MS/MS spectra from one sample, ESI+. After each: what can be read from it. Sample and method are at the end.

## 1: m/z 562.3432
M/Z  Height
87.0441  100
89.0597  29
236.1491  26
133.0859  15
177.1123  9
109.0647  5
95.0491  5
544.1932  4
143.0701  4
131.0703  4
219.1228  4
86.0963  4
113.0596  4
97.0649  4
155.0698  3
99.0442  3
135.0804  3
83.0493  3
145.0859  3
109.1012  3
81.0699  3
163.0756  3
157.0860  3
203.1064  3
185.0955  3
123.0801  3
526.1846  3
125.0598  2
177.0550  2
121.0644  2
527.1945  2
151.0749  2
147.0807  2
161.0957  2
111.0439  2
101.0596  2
The ion is C24H52NO13+. Likely class: Organooxygen compounds. It comes off at 5.2 min.
Assigned peaks: 236.1491 = C10H22NO5+ | 219.1228 = C10H19O5+ | 177.1123 = C8H17O4+ | 143.0701 = C7H11O3+ | 133.0859 = C6H13O3+ | 131.0703 = C6H11O3+ | 109.0647 = C7H9O+ | 95.0491 = C6H7O+ | 89.0597 = C4H9O2+ | 87.0441 = C4H7O2+

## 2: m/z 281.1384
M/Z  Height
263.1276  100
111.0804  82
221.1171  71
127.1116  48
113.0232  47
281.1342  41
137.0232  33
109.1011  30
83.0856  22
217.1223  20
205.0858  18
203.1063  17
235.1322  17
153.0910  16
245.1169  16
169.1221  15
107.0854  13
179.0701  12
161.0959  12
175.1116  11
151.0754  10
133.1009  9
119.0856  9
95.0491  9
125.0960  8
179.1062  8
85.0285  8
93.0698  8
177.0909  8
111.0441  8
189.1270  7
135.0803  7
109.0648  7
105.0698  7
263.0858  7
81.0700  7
C15H21O5+; most likely C15H20O5 as [M+H]+. No structure assigned. It comes off at 5.2 min.
Assigned peaks: 263.1276 = C15H19O4+ (H2O lost) | 245.1169 = C15H17O3+ (2 H2O lost) | 235.1322 = C14H19O3+ (CH2O2 lost) | 221.1171 = C13H17O3+ (C2H4O2 lost) | 217.1223 = C14H17O2+ (CH2O2 + H2O lost) | 205.0858 = C12H13O3+ (C3H8O2 lost) | 203.1063 = C13H15O2+ (C2H6O3 lost) | 189.1270 = C13H17O+ (C2H4O4 lost) | 179.1062 = C11H15O2+ (C4H6O3 lost) | 179.0701 = C10H11O3+ (C5H10O2 lost) | 177.0909 = C11H13O2+ (C4H8O3 lost) | 175.1116 = C12H15O+ (C3H6O4 lost) | 169.1221 = C10H17O2+ (C5H4O3 lost) | 161.0959 = C11H13O+ (C4H8O4 lost) | 153.0910 = C9H13O2+ (C6H8O3 lost) | 151.0754 = C9H11O2+ (C6H10O3 lost) | 137.0232 = C7H5O3+ (C8H16O2 lost) | 135.0803 = C9H11O+ (C6H10O4 lost) | 133.1009 = C10H13+ (C5H8O5 lost) | 127.1116 = C8H15O+ (C7H6O4 lost) | 125.0960 = C8H13O+ (C7H8O4 lost) | 119.0856 = C9H11+ (C6H10O5 lost) | 113.0232 = C5H5O3+ (C10H16O2 lost) | 111.0804 = C7H11O+ (C8H10O4 lost) | 111.0441 = C6H7O2+ (C9H14O3 lost) | 109.1011 = C8H13+ (C7H8O5 lost) | 109.0648 = C7H9O+ (C8H12O4 lost) | 107.0854 = C8H11+ (C7H10O5 lost) | 105.0698 = C8H9+ (C7H12O5 lost) | 95.0491 = C6H7O+ (C9H14O4 lost) | 93.0698 = C7H9+ (C8H12O5 lost) | 85.0285 = C4H5O2+ (C11H16O3 lost) | 83.0856 = C6H11+ (C9H10O5 lost) | 81.0700 = C6H9+

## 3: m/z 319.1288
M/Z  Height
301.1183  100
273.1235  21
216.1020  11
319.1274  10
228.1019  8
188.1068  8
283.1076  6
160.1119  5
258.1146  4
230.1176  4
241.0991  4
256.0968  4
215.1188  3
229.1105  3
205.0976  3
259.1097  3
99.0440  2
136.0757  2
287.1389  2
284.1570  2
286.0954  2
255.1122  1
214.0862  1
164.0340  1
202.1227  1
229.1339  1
The ion is C16H19N2O5+. It comes off at 5.2 min.
Chance of each structure for C16H18N2O5 [M+H]+: C=CC1=C(C)C(O)(C=C2NC(=O)C(CCC(=O)O)=C2C)NC1=O: 0.07 | C=CC1=C(C)C(=O)NC1(O)C=C1NC(=O)C(CCC(=O)O)=C1C: 0.06 | not listed: 0.87
Assigned peaks: 319.1274 = C16H19N2O5+ precursor | 301.1183 = C16H17N2O4+ (H2O lost) | 283.1076 = C16H15N2O3+ (2 H2O lost) | 273.1235 = C15H17N2O3+ (CH2O2 lost) | 228.1019 = C14H14NO2+ (C2H5NO3 lost) | 216.1020 = C13H14NO2+ (C3H5NO3 lost) | 188.1068 = C12H14NO+ (C4H5NO4 lost) | 160.1119 = C11H14N+ (C5H5NO5 lost)

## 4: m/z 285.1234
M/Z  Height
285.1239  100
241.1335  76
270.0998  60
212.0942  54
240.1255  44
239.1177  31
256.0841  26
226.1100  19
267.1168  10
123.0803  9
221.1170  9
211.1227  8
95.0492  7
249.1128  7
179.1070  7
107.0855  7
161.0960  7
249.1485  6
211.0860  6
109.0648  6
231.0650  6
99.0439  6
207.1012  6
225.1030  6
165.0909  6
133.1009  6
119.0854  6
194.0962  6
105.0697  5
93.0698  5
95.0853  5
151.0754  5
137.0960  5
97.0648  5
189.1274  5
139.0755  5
The ion is C16H17N2O3+. It comes off at 5.2 min.
Assigned peaks: 285.1239 = C16H17N2O3+ precursor | 270.0998 = C15H14N2O3+• | 256.0841 = C14H12N2O3+• | 241.1335 = C15H17N2O+ (CO2 lost) | 240.1255 = C15H16N2O+• | 239.1177 = C15H15N2O+ (CH2O2 lost) | 226.1100 = C14H14N2O+• | 225.1030 = C14H13N2O+ (C2H4O2 lost) | 212.0942 = C13H12N2O+• | 211.1227 = C14H15N2+ (C2H2O3 lost) | 211.0860 = C13H11N2O+ (C3H6O2 lost) | 207.1012 = C12H15O3+ (C4H2N2 lost) | 194.0962 = C14H12N+ (C2H5NO3 lost) | 189.1274 = C13H17O+ (C3N2O2 lost) | 165.0909 = C10H13O2+ (C6H4N2O lost) | 161.0960 = C11H13O+ (C5H4N2O2 lost) | 151.0754 = C9H11O2+ (C7H6N2O lost) | 139.0755 = C8H11O2+ (C8H6N2O lost) | 137.0960 = C9H13O+ (C7H4N2O2 lost) | 133.1009 = C10H13+ (C6H4N2O3 lost) | 123.0803 = C8H11O+ (C8H6N2O2 lost) | 119.0854 = C9H11+ (C7H6N2O3 lost) | 109.0648 = C7H9O+ (C9H8N2O2 lost) | 107.0855 = C8H11+ (C8H6N2O3 lost) | 105.0697 = C8H9+ (C8H8N2O3 lost) | 99.0439 = C5H7O2+ (C11H10N2O lost) | 97.0648 = C6H9O+ (C10H8N2O2 lost) | 95.0853 = C7H11+ (C9H6N2O3 lost) | 95.0492 = C6H7O+ (C10H10N2O2 lost) | 93.0698 = C7H9+ (C9H8N2O3 lost)

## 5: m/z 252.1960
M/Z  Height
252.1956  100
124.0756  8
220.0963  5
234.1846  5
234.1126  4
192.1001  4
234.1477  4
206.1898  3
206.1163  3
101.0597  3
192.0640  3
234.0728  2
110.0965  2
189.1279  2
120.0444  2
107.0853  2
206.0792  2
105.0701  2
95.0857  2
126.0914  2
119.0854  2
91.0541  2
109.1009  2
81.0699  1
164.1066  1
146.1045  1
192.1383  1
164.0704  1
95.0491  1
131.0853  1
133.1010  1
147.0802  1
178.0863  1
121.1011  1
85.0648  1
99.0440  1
The ion is C15H26NO2+. It comes off at 5.2 min.
Assigned peaks: 252.1956 = C15H26NO2+ precursor | 234.1846 = C15H24NO+ (H2O lost) | 206.1898 = C14H24N+ (CH2O2 lost) | 192.1383 = C12H18NO+ (C3H8O lost) | 189.1279 = C13H17O+ (C2H9NO lost) | 164.1066 = C10H14NO+ (C5H12O lost) | 133.1010 = C10H13+ (C5H13NO2 lost) | 131.0853 = C10H11+ (C5H15NO2 lost) | 126.0914 = C7H12NO+ (C8H14O lost) | 124.0756 = C7H10NO+ (C8H16O lost) | 120.0444 = C7H6NO+ (C8H20O lost) | 119.0854 = C9H11+ (C6H15NO2 lost) | 110.0965 = C7H12N+ (C8H14O2 lost) | 109.1009 = C8H13+ (C7H13NO2 lost) | 107.0853 = C8H11+ (C7H15NO2 lost) | 105.0701 = C8H9+ (C7H17NO2 lost) | 101.0597 = C5H9O2+ (C10H17N lost) | 99.0440 = C5H7O2+ (C10H19N lost) | 95.0857 = C7H11+ (C8H15NO2 lost) | 95.0491 = C6H7O+ (C9H19NO lost) | 91.0541 = C7H7+ (C8H19NO2 lost) | 85.0648 = C5H9O+ (C10H17NO lost) | 81.0699 = C6H9+ (C9H17NO2 lost)

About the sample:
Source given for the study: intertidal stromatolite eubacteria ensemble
Acquired on: Q Exactive
This injection: site: S10; material: pool water (dissolved organic matter); method: C18 reverse phase, positive ESI, Q Exactive; setting: stromatolite barrage pool
Dataset: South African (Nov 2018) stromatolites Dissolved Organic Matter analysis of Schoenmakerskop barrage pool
